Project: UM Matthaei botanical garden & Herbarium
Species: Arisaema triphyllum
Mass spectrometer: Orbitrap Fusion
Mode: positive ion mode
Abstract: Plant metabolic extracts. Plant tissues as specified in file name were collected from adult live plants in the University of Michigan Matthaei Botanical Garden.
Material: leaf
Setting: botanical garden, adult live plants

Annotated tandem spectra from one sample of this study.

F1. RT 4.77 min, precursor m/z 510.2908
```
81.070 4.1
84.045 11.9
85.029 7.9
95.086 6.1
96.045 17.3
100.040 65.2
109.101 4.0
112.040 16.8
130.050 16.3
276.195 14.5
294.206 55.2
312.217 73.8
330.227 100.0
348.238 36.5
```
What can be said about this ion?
Composition C23H44NO11+; not identified further. Likely class: Fatty Acyls.
Fragment ions: 81.070: C6H9+; 84.045: C4H6NO+; 85.029: C4H5O2+; 95.086: C7H11+; 96.045: C5H6NO+; 100.040: C4H6NO2+; 109.101: C8H13+; 112.040: C5H6NO2+; 130.050: C5H8NO3+; 276.195: C17H26NO2+; 312.217: C17H30NO4+; 330.227: C17H32NO5+; 348.238: C17H34NO6+

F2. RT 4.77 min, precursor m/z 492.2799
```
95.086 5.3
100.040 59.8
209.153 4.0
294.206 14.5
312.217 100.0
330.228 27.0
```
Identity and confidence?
Composition C23H42NO10+; not identified further.
Fragment ions: 95.086: C7H11+; 100.040: C4H6NO2+; 209.153: C13H21O2+; 294.206: C17H28NO3+; 312.217: C17H30NO4+; 330.228: C17H32NO5+

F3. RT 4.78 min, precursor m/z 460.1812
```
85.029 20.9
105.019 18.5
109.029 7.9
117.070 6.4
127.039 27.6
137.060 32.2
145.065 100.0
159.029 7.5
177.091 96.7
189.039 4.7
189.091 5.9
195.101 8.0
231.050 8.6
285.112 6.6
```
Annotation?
C20H30NO11+; most likely C20H26O11 as [M+NH4]+. No structure assigned.
Fragment ions: 85.029: C4H5O2+; 105.019: C3H5O4+; 109.029: C6H5O2+; 117.070: C9H9+; 127.039: C6H7O3+; 137.060: C8H9O2+; 145.065: C10H9O+; 159.029: C6H7O5+; 177.091: C11H13O2+; 189.039: C7H9O6+; 189.091: C12H13O2+; 195.101: C11H15O3+; 231.050: C9H11O7+; 285.112: C17H17O4+

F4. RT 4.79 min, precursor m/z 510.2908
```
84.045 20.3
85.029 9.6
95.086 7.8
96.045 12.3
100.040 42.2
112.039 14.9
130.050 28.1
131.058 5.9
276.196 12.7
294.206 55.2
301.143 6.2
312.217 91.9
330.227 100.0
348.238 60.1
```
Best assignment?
Composition C23H44NO11+; not identified further. Likely class: Fatty Acyls.
Fragment ions: 84.045: C4H6NO+; 85.029: C4H5O2+; 95.086: C7H11+; 96.045: C5H6NO+; 100.040: C4H6NO2+; 112.039: C5H6NO2+; 130.050: C5H8NO3+; 276.196: C17H26NO2+; 312.217: C17H30NO4+; 330.227: C17H32NO5+; 348.238: C17H34NO6+

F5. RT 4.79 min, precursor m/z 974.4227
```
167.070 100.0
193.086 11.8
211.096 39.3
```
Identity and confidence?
Unassigned.

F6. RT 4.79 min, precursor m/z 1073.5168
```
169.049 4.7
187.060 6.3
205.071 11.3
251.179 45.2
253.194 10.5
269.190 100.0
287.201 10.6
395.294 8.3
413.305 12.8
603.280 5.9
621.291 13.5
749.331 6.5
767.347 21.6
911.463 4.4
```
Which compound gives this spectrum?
Composition C52H81O23+; not identified further.
Fragment ions: 169.049: C8H9O4+; 187.060: C8H11O5+; 205.071: C8H13O6+; 251.179: C19H23+; 253.194: C19H25+; 269.190: C19H25O+; 287.201: C19H27O2+; 395.294: C27H39O2+; 413.305: C27H41O3+; 603.280: C32H43O11+; 621.291: C32H45O12+; 749.331: C27H57O23+; 767.347: C38H55O16+; 911.463: C46H71O18+

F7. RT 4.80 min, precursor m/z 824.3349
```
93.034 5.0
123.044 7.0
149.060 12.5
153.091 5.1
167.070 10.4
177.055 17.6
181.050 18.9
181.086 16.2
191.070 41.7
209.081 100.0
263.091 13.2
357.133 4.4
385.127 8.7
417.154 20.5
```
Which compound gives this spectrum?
C39H54NO18+; most likely C39H50O18 as [M+NH4]+. No structure assigned. Likely class: Lignan glycosides.
Fragment ions: 93.034: C6H5O+; 123.044: C7H7O2+; 149.060: C9H9O2+; 153.091: C9H13O2+; 167.070: C9H11O3+; 177.055: C10H9O3+; 181.050: C9H9O4+; 181.086: C10H13O3+; 191.070: C11H11O3+; 209.081: C11H13O4+; 263.091: C14H15O5+; 357.133: C20H21O6+; 385.127: C21H21O7+; 417.154: C22H25O8+
Candidates for C39H50O18 [M+NH4]+, with the chance of each: COc1cc(C2OCC3C(c4cc(OC)c(OC(CO)C(O)c5cc(OC)c(OC6OC(CO)C(O)C(O)C6O)c(OC)c5)c(OC)c4)OCC23)cc(OC)c1O 0.09; COc1cc(C(O)C(CO)Oc2c(OC)cc(C3OCC4C(c5cc(OC)c(OC6OC(CO)C(O)C(O)C6O)c(OC)c5)OCC34)cc2OC)cc(OC)c1O 0.07; something else 0.84

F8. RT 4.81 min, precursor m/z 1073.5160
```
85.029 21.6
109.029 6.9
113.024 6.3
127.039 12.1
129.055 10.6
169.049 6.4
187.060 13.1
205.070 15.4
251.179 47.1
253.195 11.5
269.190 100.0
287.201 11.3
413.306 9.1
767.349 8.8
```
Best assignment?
Composition C52H81O23+; not identified further.
Fragment ions: 85.029: C4H5O2+; 109.029: C6H5O2+; 113.024: C5H5O3+; 127.039: C6H7O3+; 129.055: C6H9O3+; 169.049: C8H9O4+; 187.060: C8H11O5+; 205.070: C8H13O6+; 251.179: C19H23+; 253.195: C19H25+; 269.190: C19H25O+; 287.201: C19H27O2+; 413.306: C27H41O3+; 767.349: C38H55O16+

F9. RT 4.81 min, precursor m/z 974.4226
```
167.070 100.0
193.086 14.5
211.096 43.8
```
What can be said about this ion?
Not annotated.

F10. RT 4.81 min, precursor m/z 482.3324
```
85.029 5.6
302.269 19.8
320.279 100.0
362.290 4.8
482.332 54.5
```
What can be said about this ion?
Composition C23H48NO9+; not identified further.
Fragment ions: 85.029: C4H5O2+; 302.269: C17H36NO3+; 320.279: C17H38NO4+; 362.290: C19H40NO5+; 482.332: C23H48NO9+ precursor

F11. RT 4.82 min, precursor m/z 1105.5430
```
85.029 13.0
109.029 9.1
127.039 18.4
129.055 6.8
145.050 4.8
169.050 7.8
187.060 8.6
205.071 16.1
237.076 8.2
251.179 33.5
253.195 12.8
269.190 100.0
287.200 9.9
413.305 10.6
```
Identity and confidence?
Composition C53H85O24+; not identified further. Likely class: Steroids and steroid derivatives.
Fragment ions: 85.029: C4H5O2+; 109.029: C6H5O2+; 127.039: C6H7O3+; 129.055: C6H9O3+; 145.050: C6H9O4+; 169.050: C8H9O4+; 187.060: C8H11O5+; 205.071: C8H13O6+; 237.076: C12H13O5+; 251.179: C19H23+; 253.195: C19H25+; 269.190: C19H25O+; 287.200: C19H27O2+; 413.305: C27H41O3+

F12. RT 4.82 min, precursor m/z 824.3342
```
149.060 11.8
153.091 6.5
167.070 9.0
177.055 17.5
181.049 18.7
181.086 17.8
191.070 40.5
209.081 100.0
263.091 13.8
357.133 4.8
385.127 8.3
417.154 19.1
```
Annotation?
C39H54NO18+; most likely C39H50O18 as [M+NH4]+. No structure assigned. Likely class: Lignan glycosides.
Fragment ions: 149.060: C9H9O2+; 153.091: C9H13O2+; 167.070: C9H11O3+; 177.055: C10H9O3+; 181.049: C9H9O4+; 181.086: C10H13O3+; 191.070: C11H11O3+; 209.081: C11H13O4+; 263.091: C14H15O5+; 357.133: C20H21O6+; 385.127: C21H21O7+; 417.154: C22H25O8+
Candidates for C39H50O18 [M+NH4]+, with the chance of each: COc1cc(C2OCC3C(c4cc(OC)c(OC(CO)C(O)c5cc(OC)c(OC6OC(CO)C(O)C(O)C6O)c(OC)c5)c(OC)c4)OCC23)cc(OC)c1O 0.09; COc1cc(C(O)C(CO)Oc2c(OC)cc(C3OCC4C(c5cc(OC)c(OC6OC(CO)C(O)C(O)C6O)c(OC)c5)OCC34)cc2OC)cc(OC)c1O 0.07; something else 0.84

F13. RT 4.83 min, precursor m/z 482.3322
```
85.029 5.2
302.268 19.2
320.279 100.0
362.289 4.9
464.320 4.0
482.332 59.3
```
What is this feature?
Composition C23H48NO9+; not identified further.
Fragment ions: 85.029: C4H5O2+; 302.268: C17H36NO3+; 320.279: C17H38NO4+; 362.289: C19H40NO5+; 464.320: C23H46NO8+; 482.332: C23H48NO9+ precursor

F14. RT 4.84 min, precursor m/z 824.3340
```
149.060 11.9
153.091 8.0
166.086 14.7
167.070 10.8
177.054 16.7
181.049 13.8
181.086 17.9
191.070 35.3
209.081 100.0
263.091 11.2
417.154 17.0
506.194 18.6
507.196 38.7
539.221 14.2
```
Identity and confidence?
Composition C39H54NO18+; not identified further. Likely class: Lignan glycosides.
Fragment ions: 149.060: C9H9O2+; 153.091: C9H13O2+; 166.086: C9H12NO2+; 167.070: C9H11O3+; 177.054: C10H9O3+; 181.049: C9H9O4+; 181.086: C10H13O3+; 191.070: C11H11O3+; 209.081: C11H13O4+; 263.091: C14H15O5+; 417.154: C22H25O8+; 506.194: C29H30O8+•; 507.196: C21H33NO13+•; 539.221: C22H37NO14+•

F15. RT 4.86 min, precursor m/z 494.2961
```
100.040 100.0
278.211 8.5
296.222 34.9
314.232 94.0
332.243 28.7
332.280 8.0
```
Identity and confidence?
Composition C23H44NO10+; not identified further. Likely class: Fatty Acyls.
Fragment ions: 100.040: C4H6NO2+; 296.222: C17H30NO3+; 314.232: C17H32NO4+; 332.243: C17H34NO5+; 332.280: C18H38NO4+

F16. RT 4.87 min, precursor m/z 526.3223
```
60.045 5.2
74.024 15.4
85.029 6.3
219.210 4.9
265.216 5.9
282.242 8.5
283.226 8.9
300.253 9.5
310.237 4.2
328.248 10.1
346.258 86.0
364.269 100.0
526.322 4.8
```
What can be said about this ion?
Composition C24H48NO11+; not identified further. Likely class: Fatty Acyls.
Fragment ions: 60.045: C2H6NO+; 74.024: C2H4NO2+; 85.029: C4H5O2+; 219.210: C16H27+; 265.216: C17H29O2+; 282.242: C17H32NO2+; 283.226: C17H31O3+; 300.253: C17H34NO3+; 328.248: C18H34NO4+; 346.258: C18H36NO5+; 364.269: C18H38NO6+; 526.322: C24H48NO11+ precursor

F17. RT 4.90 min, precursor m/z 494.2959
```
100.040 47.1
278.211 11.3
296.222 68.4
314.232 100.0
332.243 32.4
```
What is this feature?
Composition C23H44NO10+; not identified further. Likely class: Fatty Acyls.
Fragment ions: 100.040: C4H6NO2+; 296.222: C17H30NO3+; 314.232: C17H32NO4+; 332.243: C17H34NO5+

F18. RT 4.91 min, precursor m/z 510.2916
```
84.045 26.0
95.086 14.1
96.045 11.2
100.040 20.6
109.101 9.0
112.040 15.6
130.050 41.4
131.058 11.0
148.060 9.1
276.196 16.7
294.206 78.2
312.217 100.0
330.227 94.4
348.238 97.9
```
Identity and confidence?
Composition C23H44NO11+; not identified further. Likely class: Fatty Acyls.
Fragment ions: 84.045: C4H6NO+; 95.086: C7H11+; 96.045: C5H6NO+; 100.040: C4H6NO2+; 109.101: C8H13+; 112.040: C5H6NO2+; 130.050: C5H8NO3+; 148.060: C5H10NO4+; 276.196: C17H26NO2+; 312.217: C17H30NO4+; 330.227: C17H32NO5+; 348.238: C17H34NO6+

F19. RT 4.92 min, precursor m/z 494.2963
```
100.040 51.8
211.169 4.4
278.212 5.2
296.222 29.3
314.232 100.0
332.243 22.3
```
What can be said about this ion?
Composition C23H44NO10+; not identified further. Likely class: Fatty Acyls.
Fragment ions: 100.040: C4H6NO2+; 211.169: C13H23O2+; 296.222: C17H30NO3+; 314.232: C17H32NO4+; 332.243: C17H34NO5+

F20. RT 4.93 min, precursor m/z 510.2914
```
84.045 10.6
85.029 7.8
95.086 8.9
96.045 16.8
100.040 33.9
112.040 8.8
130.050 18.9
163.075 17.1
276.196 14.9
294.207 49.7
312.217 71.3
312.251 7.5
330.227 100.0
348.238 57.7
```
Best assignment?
Composition C23H44NO11+; not identified further. Likely class: Fatty Acyls.
Fragment ions: 84.045: C4H6NO+; 85.029: C4H5O2+; 95.086: C7H11+; 96.045: C5H6NO+; 100.040: C4H6NO2+; 112.040: C5H6NO2+; 130.050: C5H8NO3+; 163.075: C10H11O2+; 276.196: C17H26NO2+; 312.217: C17H30NO4+; 330.227: C17H32NO5+; 348.238: C17H34NO6+

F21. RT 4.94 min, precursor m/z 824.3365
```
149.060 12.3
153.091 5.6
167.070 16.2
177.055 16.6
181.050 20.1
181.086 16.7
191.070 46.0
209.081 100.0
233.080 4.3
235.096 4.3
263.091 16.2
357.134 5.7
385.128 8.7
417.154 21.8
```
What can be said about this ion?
C39H54NO18+; most likely C39H50O18 as [M+NH4]+. No structure assigned. Likely class: Lignan glycosides.
Fragment ions: 149.060: C9H9O2+; 153.091: C9H13O2+; 167.070: C9H11O3+; 177.055: C10H9O3+; 181.050: C9H9O4+; 181.086: C10H13O3+; 191.070: C11H11O3+; 209.081: C11H13O4+; 233.080: C13H13O4+; 235.096: C13H15O4+; 263.091: C14H15O5+; 357.134: C20H21O6+; 385.128: C21H21O7+; 417.154: C22H25O8+
Candidates for C39H50O18 [M+NH4]+, with the chance of each: COc1cc(C2OCC3C(c4cc(OC)c(OC(CO)C(O)c5cc(OC)c(OC6OC(CO)C(O)C(O)C6O)c(OC)c5)c(OC)c4)OCC23)cc(OC)c1O 0.09; COc1cc(C(O)C(CO)Oc2c(OC)cc(C3OCC4C(c5cc(OC)c(OC6OC(CO)C(O)C(O)C6O)c(OC)c5)OCC34)cc2OC)cc(OC)c1O 0.07; something else 0.84

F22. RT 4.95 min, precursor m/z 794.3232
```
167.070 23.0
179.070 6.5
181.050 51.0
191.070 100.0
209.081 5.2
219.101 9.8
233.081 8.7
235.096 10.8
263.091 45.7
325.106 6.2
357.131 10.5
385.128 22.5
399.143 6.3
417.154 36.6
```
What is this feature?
C38H52NO17+; most likely C38H48O17 as [M+NH4]+. No structure assigned. Likely class: Lignan glycosides.
Fragment ions: 167.070: C9H11O3+; 179.070: C10H11O3+; 181.050: C9H9O4+; 191.070: C11H11O3+; 209.081: C11H13O4+; 219.101: C13H15O3+; 233.081: C13H13O4+; 235.096: C13H15O4+; 263.091: C14H15O5+; 325.106: C19H17O5+; 385.128: C21H21O7+; 399.143: C22H23O7+; 417.154: C22H25O8+

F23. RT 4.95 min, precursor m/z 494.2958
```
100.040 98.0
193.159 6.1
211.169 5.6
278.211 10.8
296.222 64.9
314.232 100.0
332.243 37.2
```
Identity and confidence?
Composition C23H44NO10+; not identified further. Likely class: Fatty Acyls.
Fragment ions: 100.040: C4H6NO2+; 193.159: C13H21O+; 211.169: C13H23O2+; 296.222: C17H30NO3+; 314.232: C17H32NO4+; 332.243: C17H34NO5+

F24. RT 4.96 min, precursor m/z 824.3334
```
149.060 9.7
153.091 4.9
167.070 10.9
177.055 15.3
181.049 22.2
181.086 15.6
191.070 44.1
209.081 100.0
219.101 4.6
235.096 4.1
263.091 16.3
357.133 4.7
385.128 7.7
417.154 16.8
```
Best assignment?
C39H54NO18+; most likely C39H50O18 as [M+NH4]+. No structure assigned. Likely class: Lignan glycosides.
Fragment ions: 149.060: C9H9O2+; 153.091: C9H13O2+; 167.070: C9H11O3+; 177.055: C10H9O3+; 181.049: C9H9O4+; 181.086: C10H13O3+; 191.070: C11H11O3+; 209.081: C11H13O4+; 219.101: C13H15O3+; 235.096: C13H15O4+; 263.091: C14H15O5+; 357.133: C20H21O6+; 385.128: C21H21O7+; 417.154: C22H25O8+
Candidates for C39H50O18 [M+NH4]+, with the chance of each: COc1cc(C2OCC3C(c4cc(OC)c(OC(CO)C(O)c5cc(OC)c(OC6OC(CO)C(O)C(O)C6O)c(OC)c5)c(OC)c4)OCC23)cc(OC)c1O 0.09; COc1cc(C(O)C(CO)Oc2c(OC)cc(C3OCC4C(c5cc(OC)c(OC6OC(CO)C(O)C(O)C6O)c(OC)c5)OCC34)cc2OC)cc(OC)c1O 0.07; something else 0.84

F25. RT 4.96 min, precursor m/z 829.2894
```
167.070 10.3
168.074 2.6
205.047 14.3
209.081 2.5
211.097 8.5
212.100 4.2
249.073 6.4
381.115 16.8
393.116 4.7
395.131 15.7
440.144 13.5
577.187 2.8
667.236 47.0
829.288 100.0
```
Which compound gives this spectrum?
C39H50NaO18+; most likely C39H50O18 as [M+Na]+. No structure assigned. Likely class: Lignan glycosides.
Fragment ions: 167.070: C9H11O3+; 205.047: C9H10NaO4+; 209.081: C11H13O4+; 211.097: C11H15O4+; 249.073: C11H14NaO5+; 381.115: C16H22NaO9+; 393.116: C17H22NaO9+; 395.131: C17H24NaO9+; 440.144: C22H25NaO8+•; 577.187: C26H34NaO13+; 667.236: C33H40NaO13+; 829.288: C39H50NaO18+ precursor
Candidates for C39H50O18 [M+Na]+, with the chance of each: COc1cc(C2OCC3C(c4cc(OC)c(OC(CO)C(O)c5cc(OC)c(OC6OC(CO)C(O)C(O)C6O)c(OC)c5)c(OC)c4)OCC23)cc(OC)c1O 0.29; COc1cc(C(O)C(CO)Oc2c(OC)cc(C3OCC4C(c5cc(OC)c(OC6OC(CO)C(O)C(O)C6O)c(OC)c5)OCC34)cc2OC)cc(OC)c1O 0.07; COc1cc(C2OCC3C(c4cc(OC)c(OC(CO)C(O)c5ccc(OC)c(OC6OC(CO)C(O)C(O)C6O)c5OC)c(OC)c4)OCC23)cc(OC)c1O (in silico) 0.03; something else 0.61

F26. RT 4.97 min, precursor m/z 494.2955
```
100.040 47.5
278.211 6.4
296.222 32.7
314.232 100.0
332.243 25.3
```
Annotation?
Composition C23H44NO10+; not identified further. Likely class: Fatty Acyls.
Fragment ions: 100.040: C4H6NO2+; 296.222: C17H30NO3+; 314.232: C17H32NO4+; 332.243: C17H34NO5+

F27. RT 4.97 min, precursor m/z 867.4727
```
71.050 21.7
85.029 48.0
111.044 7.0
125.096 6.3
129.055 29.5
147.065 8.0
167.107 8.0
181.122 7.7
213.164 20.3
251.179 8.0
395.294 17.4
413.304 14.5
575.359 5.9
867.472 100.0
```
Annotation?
Composition C45H71O16+; not identified further. Likely class: Steroids and steroid derivatives.
Fragment ions: 71.050: C4H7O+; 85.029: C4H5O2+; 111.044: C6H7O2+; 125.096: C8H13O+; 129.055: C6H9O3+; 147.065: C6H11O4+; 167.107: C10H15O2+; 181.122: C11H17O2+; 213.164: C16H21+; 251.179: C19H23+; 395.294: C27H39O2+; 413.304: C27H41O3+; 575.359: C33H51O8+; 867.472: C45H71O16+ precursor

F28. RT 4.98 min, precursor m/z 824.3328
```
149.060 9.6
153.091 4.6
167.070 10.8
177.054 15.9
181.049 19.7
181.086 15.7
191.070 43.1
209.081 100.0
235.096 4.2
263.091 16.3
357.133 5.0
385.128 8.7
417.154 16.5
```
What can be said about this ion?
C39H54NO18+; most likely C39H50O18 as [M+NH4]+. No structure assigned. Likely class: Lignan glycosides.
Fragment ions: 149.060: C9H9O2+; 153.091: C9H13O2+; 167.070: C9H11O3+; 177.054: C10H9O3+; 181.049: C9H9O4+; 181.086: C10H13O3+; 191.070: C11H11O3+; 209.081: C11H13O4+; 235.096: C13H15O4+; 263.091: C14H15O5+; 357.133: C20H21O6+; 385.128: C21H21O7+; 417.154: C22H25O8+
Candidates for C39H50O18 [M+NH4]+, with the chance of each: COc1cc(C2OCC3C(c4cc(OC)c(OC(CO)C(O)c5cc(OC)c(OC6OC(CO)C(O)C(O)C6O)c(OC)c5)c(OC)c4)OCC23)cc(OC)c1O 0.09; COc1cc(C(O)C(CO)Oc2c(OC)cc(C3OCC4C(c5cc(OC)c(OC6OC(CO)C(O)C(O)C6O)c(OC)c5)OCC34)cc2OC)cc(OC)c1O 0.07; something else 0.84

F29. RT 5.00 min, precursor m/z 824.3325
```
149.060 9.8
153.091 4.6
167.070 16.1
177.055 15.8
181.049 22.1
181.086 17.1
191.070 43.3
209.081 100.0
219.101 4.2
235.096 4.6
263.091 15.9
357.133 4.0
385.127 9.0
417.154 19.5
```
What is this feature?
C39H54NO18+; most likely C39H50O18 as [M+NH4]+. No structure assigned. Likely class: Lignan glycosides.
Fragment ions: 149.060: C9H9O2+; 153.091: C9H13O2+; 167.070: C9H11O3+; 177.055: C10H9O3+; 181.049: C9H9O4+; 181.086: C10H13O3+; 191.070: C11H11O3+; 209.081: C11H13O4+; 219.101: C13H15O3+; 235.096: C13H15O4+; 263.091: C14H15O5+; 357.133: C20H21O6+; 385.127: C21H21O7+; 417.154: C22H25O8+
Candidates for C39H50O18 [M+NH4]+, with the chance of each: COc1cc(C2OCC3C(c4cc(OC)c(OC(CO)C(O)c5cc(OC)c(OC6OC(CO)C(O)C(O)C6O)c(OC)c5)c(OC)c4)OCC23)cc(OC)c1O 0.09; COc1cc(C(O)C(CO)Oc2c(OC)cc(C3OCC4C(c5cc(OC)c(OC6OC(CO)C(O)C(O)C6O)c(OC)c5)OCC34)cc2OC)cc(OC)c1O 0.07; something else 0.84

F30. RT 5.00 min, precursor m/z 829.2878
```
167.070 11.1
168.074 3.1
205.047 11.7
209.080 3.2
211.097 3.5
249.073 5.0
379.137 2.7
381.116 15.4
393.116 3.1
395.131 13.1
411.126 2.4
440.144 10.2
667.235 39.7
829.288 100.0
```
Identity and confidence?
C39H50NaO18+; most likely C39H50O18 as [M+Na]+. No structure assigned. Likely class: Lignan glycosides.
Fragment ions: 167.070: C9H11O3+; 205.047: C9H10NaO4+; 209.080: C11H13O4+; 211.097: C11H15O4+; 249.073: C11H14NaO5+; 379.137: C17H24NaO8+; 381.116: C16H22NaO9+; 393.116: C17H22NaO9+; 395.131: C17H24NaO9+; 411.126: C17H24NaO10+; 440.144: C22H25NaO8+•; 667.235: C33H40NaO13+; 829.288: C39H50NaO18+ precursor
Candidates for C39H50O18 [M+Na]+, with the chance of each: COc1cc(C2OCC3C(c4cc(OC)c(OC(CO)C(O)c5cc(OC)c(OC6OC(CO)C(O)C(O)C6O)c(OC)c5)c(OC)c4)OCC23)cc(OC)c1O 0.29; COc1cc(C(O)C(CO)Oc2c(OC)cc(C3OCC4C(c5cc(OC)c(OC6OC(CO)C(O)C(O)C6O)c(OC)c5)OCC34)cc2OC)cc(OC)c1O 0.07; COc1cc(C2OCC3C(c4cc(OC)c(OC(CO)C(O)c5ccc(OC)c(OC6OC(CO)C(O)C(O)C6O)c5OC)c(OC)c4)OCC23)cc(OC)c1O (in silico) 0.03; something else 0.61

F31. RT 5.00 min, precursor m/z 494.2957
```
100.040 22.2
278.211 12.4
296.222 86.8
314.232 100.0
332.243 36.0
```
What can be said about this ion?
Composition C23H44NO10+; not identified further. Likely class: Fatty Acyls.
Fragment ions: 100.040: C4H6NO2+; 296.222: C17H30NO3+; 314.232: C17H32NO4+; 332.243: C17H34NO5+

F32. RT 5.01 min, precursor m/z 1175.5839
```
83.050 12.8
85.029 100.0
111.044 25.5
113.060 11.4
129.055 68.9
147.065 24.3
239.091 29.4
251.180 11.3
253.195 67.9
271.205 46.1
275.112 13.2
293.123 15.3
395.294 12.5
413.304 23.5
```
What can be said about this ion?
Composition C57H91O25+; not identified further.
Fragment ions: 83.050: C5H7O+; 85.029: C4H5O2+; 111.044: C6H7O2+; 113.060: C6H9O2+; 129.055: C6H9O3+; 147.065: C6H11O4+; 239.091: C12H15O5+; 251.180: C19H23+; 253.195: C19H25+; 271.205: C19H27O+; 275.112: C12H19O7+; 293.123: C12H21O8+; 395.294: C27H39O2+; 413.304: C27H41O3+

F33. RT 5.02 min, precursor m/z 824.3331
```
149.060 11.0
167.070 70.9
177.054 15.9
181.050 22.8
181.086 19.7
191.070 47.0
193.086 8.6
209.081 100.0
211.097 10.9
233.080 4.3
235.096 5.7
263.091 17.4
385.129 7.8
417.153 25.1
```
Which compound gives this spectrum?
C39H54NO18+; most likely C39H50O18 as [M+NH4]+. No structure assigned. Likely class: Lignan glycosides.
Fragment ions: 149.060: C9H9O2+; 167.070: C9H11O3+; 177.054: C10H9O3+; 181.050: C9H9O4+; 181.086: C10H13O3+; 191.070: C11H11O3+; 193.086: C11H13O3+; 209.081: C11H13O4+; 211.097: C11H15O4+; 233.080: C13H13O4+; 235.096: C13H15O4+; 263.091: C14H15O5+; 385.129: C21H21O7+; 417.153: C22H25O8+
Candidates for C39H50O18 [M+NH4]+, with the chance of each: COc1cc(C2OCC3C(c4cc(OC)c(OC(CO)C(O)c5cc(OC)c(OC6OC(CO)C(O)C(O)C6O)c(OC)c5)c(OC)c4)OCC23)cc(OC)c1O 0.09; COc1cc(C(O)C(CO)Oc2c(OC)cc(C3OCC4C(c5cc(OC)c(OC6OC(CO)C(O)C(O)C6O)c(OC)c5)OCC34)cc2OC)cc(OC)c1O 0.07; something else 0.84
